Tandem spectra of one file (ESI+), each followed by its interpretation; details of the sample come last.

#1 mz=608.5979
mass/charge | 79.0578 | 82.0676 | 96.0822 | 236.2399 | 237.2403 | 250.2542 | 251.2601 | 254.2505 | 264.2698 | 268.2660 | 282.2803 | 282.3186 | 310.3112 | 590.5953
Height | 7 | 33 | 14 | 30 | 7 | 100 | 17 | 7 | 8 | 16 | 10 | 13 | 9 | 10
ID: Likely formula C39H77NO3 ([M+H]+, ion C39H78NO3+). Likely class: Sphingolipids. (p = 0.97). It comes off at 420 s.
Annotated peaks: 310.3112 = C20H40NO+; 282.2803 = C18H36NO+; 268.2660 = C17H34NO+; 264.2698 = C18H34N+; 250.2542 = C17H32N+; 96.0822 = C6H10N+

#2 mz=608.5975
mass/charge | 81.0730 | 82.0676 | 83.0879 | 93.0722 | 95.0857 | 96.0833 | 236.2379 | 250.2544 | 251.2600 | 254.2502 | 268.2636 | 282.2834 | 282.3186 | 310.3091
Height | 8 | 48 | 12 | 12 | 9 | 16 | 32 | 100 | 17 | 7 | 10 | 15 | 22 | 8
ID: Likely formula C39H77NO3 ([M+H]+, ion C39H78NO3+). Likely class: Sphingolipids. (p = 0.97). It comes off at 421 s.
Annotated peaks: 310.3091 = C20H40NO+; 268.2636 = C17H34NO+; 254.2502 = C16H32NO+; 250.2544 = C17H32N+; 236.2379 = C16H30N+; 95.0857 = C7H11+

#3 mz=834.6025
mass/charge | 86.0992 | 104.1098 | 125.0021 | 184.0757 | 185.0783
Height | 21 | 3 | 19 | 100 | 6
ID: [M+H]+ of PC 40:6, C48H84NO8P (rule-based lipid annotation). It comes off at 421 s.
Annotated peaks: 184.0757 = C12H10NO+

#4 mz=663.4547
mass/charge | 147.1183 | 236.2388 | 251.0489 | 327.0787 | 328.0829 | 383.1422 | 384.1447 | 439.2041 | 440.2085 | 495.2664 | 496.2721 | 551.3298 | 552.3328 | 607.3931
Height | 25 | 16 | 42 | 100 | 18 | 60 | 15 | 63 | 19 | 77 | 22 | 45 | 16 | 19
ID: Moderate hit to Tris(2,4-di-tert-butylphenyl)phosphate, CC(C)(C)c1ccc(OP(=O)(Oc2ccc(C(C)(C)C)cc2C(C)(C)C)Oc2ccc(C(C)(C)C)cc2C(C)(C)C)c(C(C)(C)C)c1; C42H63O4P as [M+H]+. The formula is firmer than the structure. Belongs to Organic phosphoric acids and derivatives. It comes off at 428 s.
Annotated peaks: 607.3931 = C38H56O4P+ loss of C4H8; 551.3298 = C34H48O4P+ loss of C8H16; 495.2664 = C30H40O4P+ loss of C12H24; 439.2041 = C26H32O4P+; 383.1422 = C22H24O4P+

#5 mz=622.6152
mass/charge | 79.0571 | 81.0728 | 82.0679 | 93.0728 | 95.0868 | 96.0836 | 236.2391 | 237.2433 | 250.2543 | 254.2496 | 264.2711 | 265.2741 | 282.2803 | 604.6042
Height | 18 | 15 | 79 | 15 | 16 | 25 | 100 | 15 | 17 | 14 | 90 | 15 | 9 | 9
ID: Cer 40:1;O2, C40H79NO3, [M+H]+; ceramide by its class-specific fragments. It comes off at 442 s.
Annotated peaks: 604.6042 = C40H78NO2+ loss of H2O; 282.2803 = C18H36NO+; 264.2711 = C18H34N+; 254.2496 = C16H32NO+; 250.2543 = C17H32N+; 236.2391 = C16H30N+; 95.0868 = C7H11+

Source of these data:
Acquired on: maXis
Study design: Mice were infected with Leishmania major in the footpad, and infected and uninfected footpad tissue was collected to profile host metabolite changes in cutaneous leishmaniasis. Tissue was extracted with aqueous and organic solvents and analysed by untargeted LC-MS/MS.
Run type: pooled QC
Data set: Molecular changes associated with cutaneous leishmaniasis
